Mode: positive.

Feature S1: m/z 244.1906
Top, >50%: 86.0954 [C5H12N+], 160.1327 [C8H18NO2+], 170.1535 [C10H20NO+] | High, 15-50%: 198.1486 [C11H20NO2+], 244.1909 [C13H26NO3+ (precursor)] | Mid, 4-15%: 85.0640 [C5H9O+], 161.1353, 171.1565, 199.1524 | Low, <4%: 87.0992, 226.1809
Annotation: Likely formula C13H25NO3 ([M+H]+, ion C13H26NO3+). Eluted at 4.8 min.
Chance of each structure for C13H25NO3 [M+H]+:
- ethyl (2S)-4-methyl-2-(pentanoylamino)pentanoate, CCCCC(=O)NC(CC(C)C)C(=O)OCC: 10%
- ethyl 4-methyl-2-(3-methylbutanoylamino)pentanoate, CCOC(=O)C(CC(C)C)NC(=O)CC(C)C: 5%
- other: 85%

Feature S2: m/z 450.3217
Top, >50%: 414.3007 [C26H40NO3+] | High, 15-50%: 415.3038, 432.3112 [C26H42NO4+] | Mid, 4-15%: 158.0808 [C7H12NO3+], 201.1639 [C15H21+], 321.2579 [C24H33+], 339.2685 [C24H35O+], 416.3084, 433.3140 | Low, <4%: 135.1167 [C10H15+], 161.1322 [C12H17+], 175.1479 [C13H19+], 215.1792 [C16H23+], 340.2725
Annotation: C26H43NO5, seen as [M+H]+. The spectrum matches Glycoursodeoxycholic acid, CC(CCC(=O)NCC(=O)O)C1CCC2C3C(O)CC4CC(O)CCC4(C)C3CCC12C (MSI level 2). Eluted at 4.9 min.

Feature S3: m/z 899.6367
Top, >50%: 414.3008 [C26H40NO3+] | High, 15-50%: 339.2686 [C24H35O+], 415.3041, 432.3113 [C26H42NO4+], 450.3213 [C26H44NO5+] | Mid, 4-15%: 201.1636 [C15H21+], 215.1792 [C16H23+], 321.2577 [C24H33+], 416.3070, 433.3149, 451.3251, 899.6369 [C52H87N2O10+ (precursor)] | Low, <4%: 158.0813, 340.2711
Annotation: Composition C52H87N2O10+; not identified further. Eluted at 4.9 min.

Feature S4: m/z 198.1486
Top, >50%: 86.0961 [C5H12N+] | High, 15-50%: 170.1530 [C10H20NO+] | Mid, 4-15%: 83.0857 [C6H11+], 86.0701, 95.0838, 114.0886, 141.0236, 184.0629 | Low, <4%: 85.0631, 171.1572
Annotation: Composition C11H20NO2+; not identified further. Eluted at 4.8 min.

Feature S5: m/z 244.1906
Top, >50%: 86.0957 [C5H12N+], 160.1329 [C8H18NO2+] | High, 15-50%: 170.1536 [C10H20NO+], 198.1487 [C11H20NO2+], 244.1907 [C13H26NO3+ (precursor)] | Mid, 4-15%: 85.0643 [C5H9O+], 161.1351, 171.1572, 199.1512 | Low, <4%: 87.0988, 226.1796
Annotation: Likely formula C13H25NO3 ([M+H]+, ion C13H26NO3+). Likely class: Carboxylic acids and derivatives. Eluted at 4.8 min.
Chance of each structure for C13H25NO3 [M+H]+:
- ethyl (2S)-4-methyl-2-(pentanoylamino)pentanoate, CCCCC(=O)NC(CC(C)C)C(=O)OCC: 10%
- ethyl 4-methyl-2-(3-methylbutanoylamino)pentanoate, CCOC(=O)C(CC(C)C)NC(=O)CC(C)C: 5%
- other: 85%

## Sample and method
Organism or sample type: Homo sapiens
MS platform: maXis
Preparation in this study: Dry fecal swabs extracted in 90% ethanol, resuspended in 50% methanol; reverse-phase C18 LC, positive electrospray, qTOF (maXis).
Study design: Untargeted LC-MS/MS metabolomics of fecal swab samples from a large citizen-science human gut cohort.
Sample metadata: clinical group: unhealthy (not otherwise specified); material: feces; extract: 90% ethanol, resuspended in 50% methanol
Dataset: AmericanGut3K dataset
Tags: Fecal
MassIVE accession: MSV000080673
